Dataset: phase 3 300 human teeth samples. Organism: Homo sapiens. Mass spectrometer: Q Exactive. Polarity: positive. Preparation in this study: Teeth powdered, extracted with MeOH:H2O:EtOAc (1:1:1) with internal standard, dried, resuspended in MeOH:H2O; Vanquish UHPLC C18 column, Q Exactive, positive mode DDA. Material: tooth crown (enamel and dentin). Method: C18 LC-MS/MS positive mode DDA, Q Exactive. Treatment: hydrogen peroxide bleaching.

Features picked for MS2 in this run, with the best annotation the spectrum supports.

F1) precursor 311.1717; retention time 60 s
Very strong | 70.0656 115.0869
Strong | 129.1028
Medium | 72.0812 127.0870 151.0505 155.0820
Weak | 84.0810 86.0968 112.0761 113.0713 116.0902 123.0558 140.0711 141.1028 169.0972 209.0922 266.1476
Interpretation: C14H23N4O4+; most likely C14H22N4O4 as [M+H]+. No structure assigned.
Peak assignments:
- 70.0656: C4H8N+
- 72.0812: C4H10N+
- 84.0810: C5H10N+
- 86.0968: C5H12N+
- 112.0761: C6H10NO+
- 113.0713: C5H9N2O+
- 115.0869: C5H11N2O+
- 123.0558: C6H7N2O+
- 127.0870: C6H11N2O+
- 129.1028: C6H13N2O+
- 140.0711: C7H10NO2+
- 141.1028: C7H13N2O+
- 151.0505: C7H7N2O2+
- 155.0820: C7H11N2O2+
- 169.0972: C8H13N2O2+
- 209.0922: C10H13N2O3+

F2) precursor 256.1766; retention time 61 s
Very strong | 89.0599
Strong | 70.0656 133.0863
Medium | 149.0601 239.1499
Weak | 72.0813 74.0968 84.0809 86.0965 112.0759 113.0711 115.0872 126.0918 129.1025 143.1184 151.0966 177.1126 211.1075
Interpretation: The ion is C10H26NO6+. Class: Organooxygen compounds.
Peak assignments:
- 89.0599: C4H9O2+
- 133.0863: C6H13O3+
- 151.0966: C6H15O4+
- 177.1126: C8H17O4+
- 239.1499: C10H23O6+

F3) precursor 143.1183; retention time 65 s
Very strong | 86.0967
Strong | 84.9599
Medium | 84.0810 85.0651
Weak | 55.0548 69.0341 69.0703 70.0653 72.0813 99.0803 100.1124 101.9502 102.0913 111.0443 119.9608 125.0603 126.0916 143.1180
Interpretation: The ion is C7H15N2O+. May be an in-source fragment.
Peak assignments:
- 84.0810: C5H10N+
- 85.0651: C5H9O+
- 86.0967: C5H12N+
- 126.0916: C7H12NO+
- 143.1180: precursor

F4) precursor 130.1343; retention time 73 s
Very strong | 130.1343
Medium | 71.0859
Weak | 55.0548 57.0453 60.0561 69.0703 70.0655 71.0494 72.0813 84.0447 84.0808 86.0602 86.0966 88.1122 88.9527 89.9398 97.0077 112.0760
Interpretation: C6H16N3+; most likely C6H15N3 as [M+H]+. No structure assigned.
Peak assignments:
- 55.0548: C4H7+
- 57.0453: C2H5N2+
- 69.0703: C5H9+
- 70.0655: C4H8N+
- 71.0859: C5H11+
- 72.0813: C4H10N+
- 84.0808: C5H10N+
- 86.0966: C5H12N+
- 88.1122: C5H14N+
- 130.1343: precursor

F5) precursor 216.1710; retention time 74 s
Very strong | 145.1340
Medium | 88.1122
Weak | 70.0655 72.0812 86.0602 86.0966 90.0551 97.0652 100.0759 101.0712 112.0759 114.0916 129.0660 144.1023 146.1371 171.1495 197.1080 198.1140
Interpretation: C10H22N3O2+; most likely C10H21N3O2 as [M+H]+. No structure assigned. Class: Carboxylic acids and derivatives.
Peak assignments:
- 72.0812: C4H10N+
- 86.0602: C4H8NO+
- 86.0966: C5H12N+
- 88.1122: C5H14N+
- 90.0551: C3H8NO2+
- 100.0759: C5H10NO+
- 101.0712: C4H9N2O+
- 112.0759: C6H10NO+
- 114.0916: C6H12NO+
- 144.1023: C7H14NO2+
- 145.1340: C7H17N2O+
- 171.1495: C9H19N2O+

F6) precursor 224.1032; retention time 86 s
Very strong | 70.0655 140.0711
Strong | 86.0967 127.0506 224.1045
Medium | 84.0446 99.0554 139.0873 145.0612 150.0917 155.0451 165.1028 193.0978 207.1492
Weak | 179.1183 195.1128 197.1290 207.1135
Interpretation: The ion is C10H14N3O3+.
Peak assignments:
- 70.0655: C4H8N+
- 84.0446: C4H6NO+
- 99.0554: C4H7N2O+
- 127.0506: C5H7N2O2+
- 139.0873: C7H11N2O+
- 140.0711: C7H10NO2+
- 145.0612: C5H9N2O3+
- 150.0917: C9H12NO+
- 155.0451: C6H7N2O3+
- 165.1028: C9H13N2O+
- 224.1045: precursor

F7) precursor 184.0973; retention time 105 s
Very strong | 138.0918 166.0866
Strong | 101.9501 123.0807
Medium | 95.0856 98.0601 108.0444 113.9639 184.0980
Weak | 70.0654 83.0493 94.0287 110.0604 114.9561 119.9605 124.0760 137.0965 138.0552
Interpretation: C9H14NO3+; most likely C9H13NO3 as [M+H]+. No structure assigned.
Peak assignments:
- 70.0654: C4H8N+
- 83.0493: C5H7O+
- 94.0287: C5H4NO+
- 95.0856: C7H11+
- 98.0601: C5H8NO+
- 108.0444: C6H6NO+
- 110.0604: C6H8NO+
- 123.0807: C8H11O+
- 124.0760: C7H10NO+
- 138.0552: C7H8NO2+
- 138.0918: C8H12NO+
- 166.0866: C9H12NO2+
- 184.0980: precursor

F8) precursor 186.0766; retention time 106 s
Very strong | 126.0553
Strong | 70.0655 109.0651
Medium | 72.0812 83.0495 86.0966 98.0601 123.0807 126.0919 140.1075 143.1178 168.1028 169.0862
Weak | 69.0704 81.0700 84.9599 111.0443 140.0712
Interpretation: The ion is C8H12NO4+.
Peak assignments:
- 69.0704: C5H9+
- 70.0655: C4H8N+
- 72.0812: C4H10N+
- 81.0700: C6H9+
- 83.0495: C5H7O+
- 86.0966: C5H12N+
- 98.0601: C5H8NO+
- 109.0651: C7H9O+
- 111.0443: C6H7O2+
- 126.0553: C6H8NO2+
- 140.0712: C7H10NO2+

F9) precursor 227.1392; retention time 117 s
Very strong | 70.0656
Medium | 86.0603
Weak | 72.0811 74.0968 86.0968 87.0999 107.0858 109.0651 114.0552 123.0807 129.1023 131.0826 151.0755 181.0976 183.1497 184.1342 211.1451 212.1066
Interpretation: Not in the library, but it fragments like H-Pro-Val-OH (CC(C)C(NC(=O)C1CCCN1)C(=O)O) offset by +12.0000 = +C. 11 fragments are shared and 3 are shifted. Formula C11H18N2O3, [M+H]+. Treat the relationship as a lead only.
Peak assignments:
- 70.0656: C4H8N+
- 72.0811: C4H10N+
- 74.0968: C4H12N+
- 86.0603: C4H8NO+
- 86.0968: C5H12N+
- 107.0858: C8H11+
- 123.0807: C8H11O+
- 129.1023: C6H13N2O+
- 151.0755: C9H11O2+

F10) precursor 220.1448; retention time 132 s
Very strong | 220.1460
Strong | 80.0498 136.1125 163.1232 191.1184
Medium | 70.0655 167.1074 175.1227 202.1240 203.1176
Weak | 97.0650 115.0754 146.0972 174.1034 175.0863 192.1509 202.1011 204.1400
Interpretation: Best ion formula, uncertain: C12H18N3O+.
Peak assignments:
- 70.0655: C4H8N+
- 80.0498: C5H6N+
- 97.0650: C6H9O+
- 136.1125: C9H14N+
- 146.0972: C10H12N+
- 163.1232: C10H15N2+
- 174.1034: C10H12N3+
- 175.0863: C10H11N2O+
- 175.1227: C11H15N2+
- 191.1184: C11H15N2O+
- 192.1509: C11H18N3+
- 203.1176: C12H15N2O+
- 220.1460: precursor

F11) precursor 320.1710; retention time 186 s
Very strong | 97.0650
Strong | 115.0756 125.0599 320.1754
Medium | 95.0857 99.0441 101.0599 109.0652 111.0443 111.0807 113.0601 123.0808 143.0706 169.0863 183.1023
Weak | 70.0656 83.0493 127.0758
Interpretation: The ion is C14H26NO7+.
Peak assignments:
- 83.0493: C5H7O+
- 95.0857: C7H11+
- 97.0650: C6H9O+
- 99.0441: C5H7O2+
- 101.0599: C5H9O2+
- 109.0652: C7H9O+
- 111.0443: C6H7O2+
- 111.0807: C7H11O+
- 113.0601: C6H9O2+
- 115.0756: C6H11O2+
- 123.0808: C8H11O+
- 125.0599: C7H9O2+
- 127.0758: C7H11O2+
- 143.0706: C7H11O3+
- 169.0863: C9H13O3+
- 183.1023: C10H15O3+

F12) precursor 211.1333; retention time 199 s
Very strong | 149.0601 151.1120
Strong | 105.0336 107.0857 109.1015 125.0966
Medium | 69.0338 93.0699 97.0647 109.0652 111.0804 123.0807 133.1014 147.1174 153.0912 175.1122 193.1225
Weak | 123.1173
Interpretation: No annotation.

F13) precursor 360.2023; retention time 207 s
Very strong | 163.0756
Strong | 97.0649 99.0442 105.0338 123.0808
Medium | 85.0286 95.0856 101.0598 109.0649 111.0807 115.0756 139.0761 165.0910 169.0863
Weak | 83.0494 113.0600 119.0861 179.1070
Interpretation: Level 4: C17H30NO7+.
Peak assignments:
- 83.0494: C5H7O+
- 85.0286: C4H5O2+
- 95.0856: C7H11+
- 97.0649: C6H9O+
- 99.0442: C5H7O2+
- 101.0598: C5H9O2+
- 105.0338: C7H5O+
- 109.0649: C7H9O+
- 111.0807: C7H11O+
- 113.0600: C6H9O2+
- 115.0756: C6H11O2+
- 119.0861: C9H11+
- 123.0808: C8H11O+
- 139.0761: C8H11O2+
- 163.0756: C10H11O2+
- 165.0910: C10H13O2+
- 169.0863: C9H13O3+
- 179.1070: C11H15O2+

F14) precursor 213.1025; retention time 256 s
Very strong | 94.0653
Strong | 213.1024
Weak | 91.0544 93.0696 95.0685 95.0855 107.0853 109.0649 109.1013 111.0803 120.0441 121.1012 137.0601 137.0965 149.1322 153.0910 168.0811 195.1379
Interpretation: Best structure, with high confidence: 1,3-Diphenylurea, O=C(Nc1ccccc1)Nc1ccccc1 (C13H12N2O, [M+H]+). Class: Benzene and substituted derivatives.
Peak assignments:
- 94.0653: C6H8N+ (*Nc1ccccc1)
- 109.0649: C7H9O+
- 213.1024: precursor
Chance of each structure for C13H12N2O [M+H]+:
- 1,3-Diphenylurea, O=C(Nc1ccccc1)Nc1ccccc1: 0.97
- not listed: 0.03

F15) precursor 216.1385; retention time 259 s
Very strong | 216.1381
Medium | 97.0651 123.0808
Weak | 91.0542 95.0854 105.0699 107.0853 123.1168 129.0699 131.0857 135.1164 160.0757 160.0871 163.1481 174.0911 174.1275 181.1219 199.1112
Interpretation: C14H18NO+; most likely C14H17NO as [M+H]+. No structure assigned.
Peak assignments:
- 91.0542: C7H7+
- 95.0854: C7H11+
- 97.0651: C6H9O+
- 105.0699: C8H9+
- 107.0853: C8H11+
- 123.0808: C8H11O+
- 123.1168: C9H15+
- 129.0699: C10H9+
- 131.0857: C10H11+
- 135.1164: C10H15+
- 160.0757: C10H10NO+
- 174.0911: C11H12NO+
- 174.1275: C12H16N+
- 216.1381: precursor
Chance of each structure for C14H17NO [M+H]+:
- CC1C=CCC2C(C)(C)C=CC(=O)C12C#N: 0.05
- CC1=CCC2C(C)(C)C=CC(=O)C2(C#N)C1: 0.04
- CC1=CCC2(C#N)C(=O)C=CC(C)(C)C2C1: 0.03
- not listed: 0.88

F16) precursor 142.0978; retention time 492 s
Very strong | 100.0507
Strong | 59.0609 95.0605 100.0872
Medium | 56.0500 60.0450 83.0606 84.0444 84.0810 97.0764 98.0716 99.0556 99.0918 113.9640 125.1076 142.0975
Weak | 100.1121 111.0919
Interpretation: The ion is C6H12N3O+.
Peak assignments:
- 56.0500: C3H6N+
- 59.0609: C2H7N2+
- 60.0450: C2H6NO+
- 83.0606: C4H7N2+
- 84.0444: C4H6NO+
- 84.0810: C5H10N+
- 95.0605: C5H7N2+
- 97.0764: C5H9N2+
- 98.0716: C4H8N3+
- 99.0556: C4H7N2O+
- 99.0918: C5H11N2+
- 100.0507: C3H6N3O+
- 100.0872: C4H10N3+
- 142.0975: precursor
